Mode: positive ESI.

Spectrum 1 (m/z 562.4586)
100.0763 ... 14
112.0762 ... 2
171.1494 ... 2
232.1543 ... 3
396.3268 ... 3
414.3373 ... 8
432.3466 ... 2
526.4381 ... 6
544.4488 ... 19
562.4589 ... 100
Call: Ion C33H60N3O4+, likely [M+H]+ of C33H59N3O4; structure open. Class: Steroids and steroid derivatives. Eluted at 6.7 min.
Structure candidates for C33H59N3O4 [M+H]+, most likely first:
- CC(=O)NCCCCNCCCNC(=O)CCC(C)C1CCC2C3CCC4CC(O)CCC4(C)C3CC(O)C12C (0.30)
- CC(=O)NCCCCNCCCNC(=O)CCC(C)C1CCC2C3CC(O)C4CC(O)CCC4(C)C3CCC12C (0.13)
- N-acetyl-spermidine-CDCA, CC(=O)NCCCCNCCCNC(=O)CCC(C)C1CCC2C3C(O)CC4CC(O)CCC4(C)C3CCC12C (0.12)
- none of these (0.45)
Peaks:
- 100.0763 = C5H10NO+
- 112.0762 = C6H10NO+
- 171.1494 = C9H19N2O+
- 232.1543 = C11H22NO4+
- 414.3373 = C27H44NO2+ (loss of C6H16N2O2)
- 432.3466 = C27H46NO3+ (loss of C6H14N2O)
- 526.4381 = C33H56N3O2+ (loss of 2 H2O)
- 544.4488 = C33H58N3O3+ (loss of H2O)
- 562.4589 = C33H60N3O4+ (precursor)

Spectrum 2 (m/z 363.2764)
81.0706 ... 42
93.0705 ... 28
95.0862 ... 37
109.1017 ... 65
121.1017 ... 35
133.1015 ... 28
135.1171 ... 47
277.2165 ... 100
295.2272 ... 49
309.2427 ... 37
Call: Ion C19H39O6+, likely [M+H]+ of C19H38O6; structure open. Class: Fatty Acyls. Eluted at 6.7 min.
Peaks:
- 81.0706 = C6H9+
- 93.0705 = C7H9+
- 95.0862 = C7H11+
- 109.1017 = C8H13+
- 121.1017 = C9H13+
- 133.1015 = C10H13+
- 135.1171 = C10H15+
- 277.2165 = C18H29O2+ (loss of CH10O4)
- 295.2272 = C18H31O3+ (loss of CH8O3)
- 309.2427 = C19H33O3+ (loss of 3 H2O)

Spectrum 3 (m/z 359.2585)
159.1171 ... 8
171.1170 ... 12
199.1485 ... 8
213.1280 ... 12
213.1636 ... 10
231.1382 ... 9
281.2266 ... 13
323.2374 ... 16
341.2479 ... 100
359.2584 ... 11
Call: Composition C23H35O3+; not identified further. Class: Steroids and steroid derivatives. Eluted at 6.7 min.
Peaks:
- 159.1171 = C12H15+
- 171.1170 = C13H15+ (loss of C10H20O3)
- 199.1485 = C15H19+ (loss of C8H16O3)
- 213.1280 = C15H17O+ (loss of C8H18O2)
- 213.1636 = C16H21+ (loss of C7H14O3)
- 231.1382 = C15H19O2+ (loss of C8H16O)
- 281.2266 = C21H29+ (loss of C2H6O3)
- 323.2374 = C23H31O+ (loss of 2 H2O)
- 341.2479 = C23H33O2+ (loss of H2O)
- 359.2584 = C23H35O3+ (precursor)

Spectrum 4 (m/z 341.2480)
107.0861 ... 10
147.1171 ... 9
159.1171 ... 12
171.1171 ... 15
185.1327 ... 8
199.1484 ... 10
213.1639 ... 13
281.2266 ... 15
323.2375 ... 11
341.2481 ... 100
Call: Composition C23H33O2+; not identified further. Class: Steroids and steroid derivatives. Co-elutes with scan 3, which gives this ion as a fragment: possibly formed in the source. Eluted at 6.7 min.
Peaks:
- 107.0861 = C8H11+
- 147.1171 = C11H15+ (loss of C12H18O2)
- 159.1171 = C12H15+ (loss of C11H18O2)
- 171.1171 = C13H15+ (loss of C10H18O2)
- 185.1327 = C14H17+ (loss of C9H16O2)
- 199.1484 = C15H19+ (loss of C8H14O2)
- 213.1639 = C16H21+ (loss of C7H12O2)
- 281.2266 = C21H29+ (loss of C2H4O2)
- 323.2375 = C23H31O+ (loss of H2O)
- 341.2481 = C23H33O2+ (precursor)

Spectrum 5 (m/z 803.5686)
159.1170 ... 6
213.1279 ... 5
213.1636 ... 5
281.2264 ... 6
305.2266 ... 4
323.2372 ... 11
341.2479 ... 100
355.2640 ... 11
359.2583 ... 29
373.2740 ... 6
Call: No annotation. Eluted at 6.7 min.

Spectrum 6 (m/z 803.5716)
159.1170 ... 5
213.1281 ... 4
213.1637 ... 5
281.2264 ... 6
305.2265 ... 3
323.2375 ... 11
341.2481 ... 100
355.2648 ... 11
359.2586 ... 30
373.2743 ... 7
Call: No annotation. Eluted at 6.7 min.

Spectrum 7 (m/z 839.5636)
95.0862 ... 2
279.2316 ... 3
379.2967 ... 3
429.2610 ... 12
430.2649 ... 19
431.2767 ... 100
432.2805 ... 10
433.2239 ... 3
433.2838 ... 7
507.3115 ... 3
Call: Composition C48H80NaO10+; not identified further. Class: Steroids and steroid derivatives. Eluted at 6.8 min.
Peaks:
- 431.2767 = C24H40NaO5+

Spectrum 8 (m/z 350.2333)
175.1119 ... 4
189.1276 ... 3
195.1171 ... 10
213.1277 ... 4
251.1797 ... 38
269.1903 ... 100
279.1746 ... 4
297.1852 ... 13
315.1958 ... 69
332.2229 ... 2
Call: Composition C20H32NO4+; not identified further. Eluted at 6.8 min.
Peaks:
- 175.1119 = C12H15O+ (loss of C8H17NO3)
- 251.1797 = C19H23+ (loss of CH9NO4)
- 269.1903 = C19H25O+ (loss of CH7NO3)
- 279.1746 = C20H23O+ (loss of H9NO3)
- 297.1852 = C20H25O2+ (loss of 2 H2O + NH3)
- 315.1958 = C20H27O3+ (loss of H2O + NH3)

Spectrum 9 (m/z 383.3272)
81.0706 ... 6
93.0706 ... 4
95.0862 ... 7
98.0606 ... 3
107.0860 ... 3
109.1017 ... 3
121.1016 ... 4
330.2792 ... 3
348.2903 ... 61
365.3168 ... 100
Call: Ion C22H43N2O3+, likely [M+H]+ of C22H42N2O3; structure open. Eluted at 6.8 min.
Peaks:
- 81.0706 = C6H9+
- 95.0862 = C7H11+
- 348.2903 = C22H38NO2+ (loss of H2O + NH3)
- 365.3168 = C22H41N2O2+ (loss of H2O)

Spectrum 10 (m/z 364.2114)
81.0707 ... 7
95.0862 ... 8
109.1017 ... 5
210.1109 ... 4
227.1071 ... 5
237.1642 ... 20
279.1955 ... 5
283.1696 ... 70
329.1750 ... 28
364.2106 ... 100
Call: Composition C20H30NO5+; not identified further. Eluted at 6.8 min.
Peaks:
- 81.0707 = C6H9+
- 95.0862 = C7H11+
- 109.1017 = C8H13+
- 237.1642 = C18H21+ (loss of C2H9NO5)
- 279.1955 = C17H27O3+ (loss of C3H3NO2)
- 283.1696 = C19H23O2+ (loss of CH7NO3)
- 329.1750 = C20H25O4+ (loss of H2O + NH3)
- 364.2106 = C20H30NO5+ (precursor)

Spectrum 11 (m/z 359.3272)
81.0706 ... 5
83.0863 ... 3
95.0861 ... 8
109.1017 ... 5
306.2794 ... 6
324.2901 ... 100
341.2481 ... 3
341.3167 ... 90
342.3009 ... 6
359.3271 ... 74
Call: Ion C20H43N2O3+, likely [M+H]+ of C20H42N2O3; structure open. Eluted at 6.8 min.
Structure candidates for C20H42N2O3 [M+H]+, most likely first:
- NCCCCNC(=O)CCCCCCCCC(O)CCCCCCO (in silico) (0.08)
- NCCCCNC(=O)CCCCCCCC(O)CCCCCCCO (in silico) (0.07)
- none of these (0.85)
Peaks:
- 81.0706 = C6H9+
- 95.0861 = C7H11+
- 109.1017 = C8H13+
- 306.2794 = C20H36NO+ (loss of 2 H2O + NH3)
- 324.2901 = C20H38NO2+ (loss of H2O + NH3)
- 341.3167 = C20H41N2O2+ (loss of H2O)
- 342.3009 = C20H40NO3+ (loss of NH3)
- 359.3271 = C20H43N2O3+ (precursor)

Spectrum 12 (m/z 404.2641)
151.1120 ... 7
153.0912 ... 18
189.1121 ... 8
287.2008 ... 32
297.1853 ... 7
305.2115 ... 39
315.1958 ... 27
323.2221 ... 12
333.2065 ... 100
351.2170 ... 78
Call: Ion C20H38NO7+, likely [M+NH4]+ of C20H34O7; structure open. Eluted at 6.9 min.
Peaks:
- 151.1120 = C10H15O+
- 153.0912 = C9H13O2+
- 189.1121 = C9H17O4+
- 287.2008 = C19H27O2+ (loss of CH11NO5)
- 305.2115 = C19H29O3+ (loss of CH9NO4)
- 315.1958 = C20H27O3+ (loss of H11NO4)
- 323.2221 = C19H31O4+ (loss of CH7NO3)
- 333.2065 = C20H29O4+ (loss of H9NO3)
- 351.2170 = C20H31O5+ (loss of 2 H2O + NH3)

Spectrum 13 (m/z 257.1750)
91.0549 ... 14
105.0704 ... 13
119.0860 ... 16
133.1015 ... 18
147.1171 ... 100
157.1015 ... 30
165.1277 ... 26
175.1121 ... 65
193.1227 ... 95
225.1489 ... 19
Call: Ion C14H25O4+, likely [M+H]+ of C14H24O4; structure open. Class: Fatty Acyls. Eluted at 7.0 min.
Structure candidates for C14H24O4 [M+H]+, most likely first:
- dimethyl (E)-dodec-2-enedioate, COC(=O)C=CCCCCCCCCC(=O)OC (0.08)
- dimethyl (E)-5,6-dimethyldec-5-enedioate, COC(=O)CCCC(C)=C(C)CCCC(=O)OC (0.05)
- dimethyl 6-methylideneundecanedioate, C=C(CCCCC(=O)OC)CCCCC(=O)OC (0.03)
- none of these (0.84)
Peaks:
- 91.0549 = C7H7+ (loss of C7H18O4)
- 105.0704 = C8H9+ (loss of C6H16O4)
- 119.0860 = C9H11+ (loss of C5H14O4)
- 133.1015 = C10H13+ (loss of C4H12O4)
- 147.1171 = C11H15+ (loss of C3H10O4)
- 157.1015 = C12H13+ (loss of C2H12O4)
- 165.1277 = C11H17O+ (loss of C3H8O3)
- 175.1121 = C12H15O+ (loss of C2H10O3)
- 193.1227 = C12H17O2+ (loss of C2H8O2)
- 225.1489 = C13H21O3+ (loss of CH4O)

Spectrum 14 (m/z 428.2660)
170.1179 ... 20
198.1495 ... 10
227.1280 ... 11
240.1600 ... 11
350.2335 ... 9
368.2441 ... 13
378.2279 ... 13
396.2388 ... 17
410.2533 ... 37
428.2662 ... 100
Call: Composition C22H38NO7+; not identified further. Eluted at 7.0 min.
Peaks:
- 170.1179 = C9H16NO2+
- 198.1495 = C11H20NO2+
- 227.1280 = C12H19O4+
- 240.1600 = C13H22NO3+ (loss of C9H16O4)
- 350.2335 = C20H32NO4+ (loss of C2H6O3)
- 368.2441 = C20H34NO5+ (loss of C2H4O2)
- 378.2279 = C21H32NO5+ (loss of CH6O2)
- 396.2388 = C21H34NO6+ (loss of CH4O)
- 410.2533 = C22H36NO6+ (loss of H2O)
- 428.2662 = C22H38NO7+ (precursor)

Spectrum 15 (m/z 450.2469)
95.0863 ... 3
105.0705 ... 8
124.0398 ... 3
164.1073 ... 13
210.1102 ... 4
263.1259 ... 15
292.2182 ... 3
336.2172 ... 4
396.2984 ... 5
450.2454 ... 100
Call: Composition C22H37NNaO7+; not identified further. This ion alone may not settle the call. Eluted at 7.0 min.
Peaks:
- 95.0863 = C7H11+
- 105.0705 = C8H9+
- 124.0398 = C6H6NO2+
- 164.1073 = C10H14NO+
- 210.1102 = C9H17NNaO3+
- 263.1259 = C13H20NaO4+ (loss of C9H17NO3)
- 336.2172 = C19H30NO4+ (loss of C3H7NaO3)
- 450.2454 = C22H37NNaO7+ (precursor)

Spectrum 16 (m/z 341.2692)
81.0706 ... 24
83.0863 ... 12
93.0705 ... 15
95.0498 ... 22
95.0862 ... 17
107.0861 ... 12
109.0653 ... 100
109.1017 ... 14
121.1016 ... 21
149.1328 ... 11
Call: Composition C20H37O4+; not identified further. Eluted at 7.1 min.
Peaks:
- 81.0706 = C6H9+
- 83.0863 = C6H11+
- 93.0705 = C7H9+
- 95.0498 = C6H7O+
- 95.0862 = C7H11+
- 107.0861 = C8H11+
- 109.0653 = C7H9O+
- 109.1017 = C8H13+
- 121.1016 = C9H13+
- 149.1328 = C11H17+ (loss of C9H20O4)

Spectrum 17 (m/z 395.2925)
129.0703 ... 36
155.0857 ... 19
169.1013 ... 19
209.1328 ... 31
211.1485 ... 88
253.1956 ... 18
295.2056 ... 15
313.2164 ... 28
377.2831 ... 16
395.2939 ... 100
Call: Composition C27H39O2+; not identified further. Class: Steroids and steroid derivatives. Eluted at 7.1 min.
Peaks:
- 129.0703 = C10H9+
- 155.0857 = C12H11+
- 169.1013 = C13H13+
- 209.1328 = C16H17+ (loss of C11H22O2)
- 211.1485 = C16H19+ (loss of C11H20O2)
- 253.1956 = C19H25+ (loss of C8H14O2)
- 295.2056 = C21H27O+ (loss of C6H12O)
- 313.2164 = C21H29O2+ (loss of C6H10)
- 377.2831 = C27H37O+ (loss of H2O)
- 395.2939 = C27H39O2+ (precursor)

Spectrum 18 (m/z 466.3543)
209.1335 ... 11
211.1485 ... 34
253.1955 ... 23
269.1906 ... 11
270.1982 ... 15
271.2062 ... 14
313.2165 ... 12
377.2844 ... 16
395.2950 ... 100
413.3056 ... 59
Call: Composition C27H48NO5+; not identified further. Class: Steroids and steroid derivatives. Eluted at 7.1 min.
Peaks:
- 209.1335 = C16H17+
- 211.1485 = C16H19+
- 253.1955 = C19H25+
- 377.2844 = C27H37O+ (loss of H11NO4)
- 395.2950 = C27H39O2+ (loss of H9NO3)
- 413.3056 = C27H41O3+ (loss of 2 H2O + NH3)

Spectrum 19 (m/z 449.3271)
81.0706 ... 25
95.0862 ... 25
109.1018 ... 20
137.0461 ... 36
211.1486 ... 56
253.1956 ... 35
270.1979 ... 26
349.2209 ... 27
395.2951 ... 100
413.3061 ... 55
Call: Composition C27H45O5+; not identified further. Class: Steroids and steroid derivatives. Eluted at 7.1 min.
Structure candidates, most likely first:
- CC(CCCC(C)C1C(O)CC2C3C(O)CC4CC(O)CCC4(C)C3CC(O)C21C)C(=O)O as [M+H-H2O]+ (0.15)
- 7beta,12alpha-Dihydroxy-3-oxo-5beta-cholestan-26-oic acid, CC(CCCC(C)C1CCC2C3C(O)CC4CC(=O)CCC4(C)C3CC(O)C12C)C(=O)O as [M+H]+ (0.07)
- none of these (0.78)
Peaks:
- 81.0706 = C6H9+
- 95.0862 = C7H11+
- 109.1018 = C8H13+
- 211.1486 = C16H19+
- 270.1979 = C19H26O+•
- 395.2951 = C27H39O2+ (loss of 3 H2O)
- 413.3061 = C27H41O3+ (loss of 2 H2O)

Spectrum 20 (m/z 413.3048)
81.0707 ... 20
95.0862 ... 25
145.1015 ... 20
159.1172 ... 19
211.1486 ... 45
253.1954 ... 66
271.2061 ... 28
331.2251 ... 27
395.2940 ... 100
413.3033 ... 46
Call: Composition C27H41O3+; not identified further. Class: Steroids and steroid derivatives. Possibly formed in the source. Possibly an in-source product of scan 18. Eluted at 7.1 min.
Peaks:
- 81.0707 = C6H9+
- 95.0862 = C7H11+
- 145.1015 = C11H13+
- 159.1172 = C12H15+
- 211.1486 = C16H19+
- 253.1954 = C19H25+ (loss of C8H16O3)
- 271.2061 = C19H27O+ (loss of C8H14O2)
- 395.2940 = C27H39O2+ (loss of H2O)
- 413.3033 = C27H41O3+ (precursor)

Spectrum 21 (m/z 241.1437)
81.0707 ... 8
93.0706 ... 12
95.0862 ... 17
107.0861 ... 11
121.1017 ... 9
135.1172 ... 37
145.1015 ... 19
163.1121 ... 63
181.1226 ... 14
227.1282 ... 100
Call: Ion C13H21O4+, likely [M+H]+ of C13H20O4; structure open. Eluted at 7.1 min.
Peaks:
- 81.0707 = C6H9+ (loss of C7H12O4)
- 93.0706 = C7H9+ (loss of C6H12O4)
- 95.0862 = C7H11+ (loss of C6H10O4)
- 107.0861 = C8H11+ (loss of C5H10O4)
- 121.1017 = C9H13+ (loss of C4H8O4)
- 135.1172 = C10H15+ (loss of C3H6O4)
- 145.1015 = C11H13+ (loss of C2H8O4)
- 163.1121 = C11H15O+ (loss of C2H6O3)
- 181.1226 = C11H17O2+ (loss of C2H4O2)
- 227.1282 = C12H19O4+ (loss of CH2)

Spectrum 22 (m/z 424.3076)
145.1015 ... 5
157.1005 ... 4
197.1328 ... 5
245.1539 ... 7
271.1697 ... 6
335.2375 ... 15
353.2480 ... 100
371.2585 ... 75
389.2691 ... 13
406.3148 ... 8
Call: Composition C24H42NO5+; not identified further. Class: Steroids and steroid derivatives. Eluted at 7.1 min.
Peaks:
- 145.1015 = C11H13+
- 197.1328 = C15H17+
- 335.2375 = C24H31O+ (loss of H11NO4)
- 353.2480 = C24H33O2+ (loss of H9NO3)
- 371.2585 = C24H35O3+ (loss of 2 H2O + NH3)
- 389.2691 = C24H37O4+ (loss of H2O + NH3)

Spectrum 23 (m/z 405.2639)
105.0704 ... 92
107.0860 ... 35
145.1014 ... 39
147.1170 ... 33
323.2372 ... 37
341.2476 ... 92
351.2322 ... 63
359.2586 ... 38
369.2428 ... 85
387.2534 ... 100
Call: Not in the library, but it fragments like a known compound (CC(CCC(=O)O)C1CCC2C3C(=O)C(O)C4CC(O)CCC4(C)C3CCC12C) offset by -2.0157 = -H2. (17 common, 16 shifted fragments) Formula C24H36O5, [M+H]+. The link is tentative. Eluted at 7.1 min.
Peaks:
- 105.0704 = C8H9+
- 107.0860 = C8H11+
- 145.1014 = C11H13+
- 147.1170 = C11H15+
- 323.2372 = C23H31O+ (loss of CH6O4)
- 341.2476 = C23H33O2+ (loss of CH2O2 + H2O)
- 351.2322 = C24H31O2+ (loss of 3 H2O)
- 369.2428 = C24H33O3+ (loss of 2 H2O)
- 387.2534 = C24H35O4+ (loss of H2O)

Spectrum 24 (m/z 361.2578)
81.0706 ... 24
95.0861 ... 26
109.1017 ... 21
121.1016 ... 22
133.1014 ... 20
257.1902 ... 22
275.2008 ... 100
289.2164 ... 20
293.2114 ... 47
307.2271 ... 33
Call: Ion C19H37O6+, likely [M+H]+ of C19H36O6; structure open. Class: Fatty Acyls. Eluted at 7.1 min.
Peaks:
- 81.0706 = C6H9+
- 95.0861 = C7H11+
- 109.1017 = C8H13+
- 121.1016 = C9H13+
- 133.1014 = C10H13+
- 257.1902 = C18H25O+ (loss of CH12O5)
- 275.2008 = C18H27O2+ (loss of CH10O4)
- 289.2164 = C19H29O2+ (loss of H8O4)
- 293.2114 = C18H29O3+ (loss of CH8O3)
- 307.2271 = C19H31O3+ (loss of 3 H2O)

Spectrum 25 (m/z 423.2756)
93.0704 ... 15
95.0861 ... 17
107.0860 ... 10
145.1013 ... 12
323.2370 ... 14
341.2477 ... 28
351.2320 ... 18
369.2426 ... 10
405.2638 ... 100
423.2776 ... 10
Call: Ion C24H39O6+, likely [M+H]+ of C24H38O6; structure open. Eluted at 7.2 min.
Peaks:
- 93.0704 = C7H9+
- 95.0861 = C7H11+
- 107.0860 = C8H11+
- 145.1013 = C11H13+
- 323.2370 = C23H31O+ (loss of CH8O5)
- 341.2477 = C23H33O2+ (loss of CH6O4)
- 351.2320 = C24H31O2+ (loss of H8O4)
- 369.2426 = C24H33O3+ (loss of 3 H2O)
- 405.2638 = C24H37O5+ (loss of H2O)
- 423.2776 = C24H39O6+ (precursor)

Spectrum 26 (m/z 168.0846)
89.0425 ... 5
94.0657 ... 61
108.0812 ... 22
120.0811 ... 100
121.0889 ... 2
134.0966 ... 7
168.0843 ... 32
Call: Tentative composition C9H14NS+. Eluted at 7.2 min.
Structure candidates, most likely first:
- 3-(3-methylsulfanylpropyl)pyridine, CSCCCc1cccnc1 as [M+H]+ (0.14)
- [1-(3-methylsulfanylpropyl)pyrrol-2-yl]methanol, CSCCCn1cccc1CO as [M+H-H2O]+ (0.06)
- none of these (0.80)
Peaks:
- 89.0425 = C4H9S+ (loss of C5H5N)
- 94.0657 = C6H8N+ (loss of C3H6S)
- 108.0812 = C7H10N+ (loss of C2H4S)
- 120.0811 = C8H10N+ (loss of CH4S)
- 134.0966 = C9H12N+ (loss of H2S)
- 168.0843 = C9H14NS+ (precursor)

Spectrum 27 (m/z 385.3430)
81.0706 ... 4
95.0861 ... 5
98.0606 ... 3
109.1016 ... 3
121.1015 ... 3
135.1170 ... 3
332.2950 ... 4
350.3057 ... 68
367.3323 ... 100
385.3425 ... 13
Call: Ion C22H45N2O3+, likely [M+H]+ of C22H44N2O3; structure open. Eluted at 7.2 min.
Peaks:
- 81.0706 = C6H9+
- 95.0861 = C7H11+
- 350.3057 = C22H40NO2+ (loss of H2O + NH3)
- 367.3323 = C22H43N2O2+ (loss of H2O)
- 385.3425 = C22H45N2O3+ (precursor)

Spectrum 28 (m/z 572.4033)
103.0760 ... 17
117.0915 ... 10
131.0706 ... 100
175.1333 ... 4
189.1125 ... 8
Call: Ion C27H58NO11+, likely [M+NH4]+ of C27H54O11; structure open. Class: Organooxygen compounds. Eluted at 7.2 min.
Structure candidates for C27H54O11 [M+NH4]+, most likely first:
- CC(O)COC(C)COC(C)COC(C)COC(C)COC(C)COC(C)COC(C)COC(C)C(=O)O (in silico) (0.21)
- CC(O)COC(C)COC(C)COC(C)C(=O)OC(C)COC(C)COC(C)COC(C)COC(C)CO (0.06)
- CC(O)COC(C)COC(C)COC(C)COC(C)COC(C)COC(C)COC(C)COCCC(=O)O (0.04)
- none of these (0.69)
Peaks:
- 103.0760 = C5H11O2+
- 117.0915 = C6H13O2+
- 131.0706 = C6H11O3+
- 189.1125 = C9H17O4+

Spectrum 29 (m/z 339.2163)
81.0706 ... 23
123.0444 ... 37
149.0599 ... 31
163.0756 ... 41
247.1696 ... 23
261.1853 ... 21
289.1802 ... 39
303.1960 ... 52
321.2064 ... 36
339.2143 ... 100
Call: No annotation. Eluted at 7.2 min.

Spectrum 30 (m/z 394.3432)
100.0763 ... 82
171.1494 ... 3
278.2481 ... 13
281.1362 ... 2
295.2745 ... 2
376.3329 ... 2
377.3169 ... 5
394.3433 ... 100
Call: Ion C23H44N3O2+, likely [M+H]+ of C23H43N3O2; structure open. Eluted at 7.2 min.
Structure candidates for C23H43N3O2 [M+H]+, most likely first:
- CCCCCC=CCC=CCCCC(=O)NCCCCNCCCNC(C)=O (in silico) (0.15)
- none of these (0.85)
Peaks:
- 100.0763 = C5H10NO+
- 171.1494 = C9H19N2O+
- 278.2481 = C18H32NO+ (loss of C5H12N2O)
- 377.3169 = C23H41N2O2+ (loss of NH3)
- 394.3433 = C23H44N3O2+ (precursor)

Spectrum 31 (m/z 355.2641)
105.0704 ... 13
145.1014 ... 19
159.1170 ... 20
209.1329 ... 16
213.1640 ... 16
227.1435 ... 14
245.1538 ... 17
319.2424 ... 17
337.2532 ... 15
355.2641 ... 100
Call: Composition C24H35O2+; not identified further. Class: Steroids and steroid derivatives. Possibly formed in the source. Eluted at 7.3 min.
Peaks:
- 105.0704 = C8H9+
- 145.1014 = C11H13+
- 159.1170 = C12H15+ (loss of C12H20O2)
- 209.1329 = C16H17+ (loss of C8H18O2)
- 213.1640 = C16H21+ (loss of C8H14O2)
- 227.1435 = C16H19O+ (loss of C8H16O)
- 245.1538 = C16H21O2+ (loss of C8H14)
- 319.2424 = C24H31+ (loss of 2 H2O)
- 337.2532 = C24H33O+ (loss of H2O)
- 355.2641 = C24H35O2+ (precursor)

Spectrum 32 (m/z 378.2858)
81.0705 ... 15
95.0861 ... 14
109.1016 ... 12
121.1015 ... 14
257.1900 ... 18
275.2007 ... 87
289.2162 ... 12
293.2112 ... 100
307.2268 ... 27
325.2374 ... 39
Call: Ion C19H40NO6+, likely [M+NH4]+ of C19H36O6; structure open. Class: Fatty Acyls. Eluted at 7.3 min.
Peaks:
- 81.0705 = C6H9+
- 95.0861 = C7H11+
- 109.1016 = C8H13+
- 121.1015 = C9H13+
- 275.2007 = C18H27O2+ (loss of CH13NO4)
- 289.2162 = C19H29O2+ (loss of H11NO4)
- 293.2112 = C18H29O3+ (loss of CH11NO3)
- 307.2268 = C19H31O3+ (loss of H9NO3)
- 325.2374 = C19H33O4+ (loss of 2 H2O + NH3)

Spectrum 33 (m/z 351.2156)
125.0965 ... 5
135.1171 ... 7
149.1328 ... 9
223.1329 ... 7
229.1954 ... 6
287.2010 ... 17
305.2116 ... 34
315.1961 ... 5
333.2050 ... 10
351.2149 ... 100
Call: No annotation. Eluted at 7.3 min.

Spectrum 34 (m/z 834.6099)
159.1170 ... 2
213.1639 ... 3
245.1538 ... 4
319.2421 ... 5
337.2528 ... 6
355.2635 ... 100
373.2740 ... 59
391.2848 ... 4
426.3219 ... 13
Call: Composition C48H84NO10+; not identified further. Eluted at 7.3 min.
Peaks:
- 319.2421 = C24H31+
- 337.2528 = C24H33O+
- 355.2635 = C24H35O2+
- 373.2740 = C24H37O3+
- 426.3219 = C24H44NO5+

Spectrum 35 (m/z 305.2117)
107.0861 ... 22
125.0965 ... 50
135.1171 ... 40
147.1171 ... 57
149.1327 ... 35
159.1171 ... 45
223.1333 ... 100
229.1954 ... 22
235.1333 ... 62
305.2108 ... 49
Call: Composition C19H29O3+; not identified further. Eluted at 7.3 min.
Peaks:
- 107.0861 = C8H11+ (loss of C11H18O3)
- 125.0965 = C8H13O+ (loss of C11H16O2)
- 135.1171 = C10H15+ (loss of C9H14O3)
- 147.1171 = C11H15+ (loss of C8H14O3)
- 149.1327 = C11H17+ (loss of C8H12O3)
- 159.1171 = C12H15+ (loss of C7H14O3)
- 223.1333 = C13H19O3+ (loss of C6H10)
- 229.1954 = C17H25+ (loss of C2H4O3)
- 235.1333 = C14H19O3+ (loss of C5H10)
- 305.2108 = C19H29O3+ (precursor)

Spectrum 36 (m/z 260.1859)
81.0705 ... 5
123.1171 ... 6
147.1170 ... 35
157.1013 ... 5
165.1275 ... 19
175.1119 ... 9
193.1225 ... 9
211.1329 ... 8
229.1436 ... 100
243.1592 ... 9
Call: Composition C13H26NO4+; not identified further. Eluted at 7.3 min.
Peaks:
- 81.0705 = C6H9+ (loss of C7H17NO4)
- 123.1171 = C9H15+ (loss of C4H11NO4)
- 147.1170 = C11H15+ (loss of C2H11NO4)
- 157.1013 = C12H13+ (loss of CH13NO4)
- 165.1275 = C11H17O+ (loss of C2H9NO3)
- 175.1119 = C12H15O+ (loss of CH11NO3)
- 193.1225 = C12H17O2+ (loss of CH9NO2)
- 211.1329 = C12H19O3+ (loss of CH7NO)
- 229.1436 = C12H21O4+ (loss of CH5N)
- 243.1592 = C13H23O4+ (loss of NH3)

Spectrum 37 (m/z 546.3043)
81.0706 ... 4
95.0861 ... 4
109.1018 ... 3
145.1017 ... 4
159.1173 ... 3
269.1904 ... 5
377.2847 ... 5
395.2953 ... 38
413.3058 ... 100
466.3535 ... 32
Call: No confident match or formula. Eluted at 7.4 min.

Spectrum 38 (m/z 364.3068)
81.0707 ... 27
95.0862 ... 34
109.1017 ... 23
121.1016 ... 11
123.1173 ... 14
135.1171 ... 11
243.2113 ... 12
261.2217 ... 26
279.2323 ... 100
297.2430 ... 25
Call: Ion C19H42NO5+, likely [M+NH4]+ of C19H38O5; structure open. Class: Fatty Acyls. Eluted at 7.4 min.
Peaks:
- 81.0707 = C6H9+
- 95.0862 = C7H11+
- 109.1017 = C8H13+
- 121.1016 = C9H13+
- 123.1173 = C9H15+
- 135.1171 = C10H15+
- 261.2217 = C18H29O+ (loss of CH13NO4)
- 279.2323 = C18H31O2+ (loss of CH11NO3)
- 297.2430 = C18H33O3+ (loss of CH9NO2)

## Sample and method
Organism or sample type: Mus musculus
Mass spectrometer: Q Exactive
Study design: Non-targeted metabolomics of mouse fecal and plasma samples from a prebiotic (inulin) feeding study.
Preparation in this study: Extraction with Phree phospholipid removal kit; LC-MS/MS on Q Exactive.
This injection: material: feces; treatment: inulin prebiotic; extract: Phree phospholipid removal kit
Title: Plasma and Fecal Samples
MassIVE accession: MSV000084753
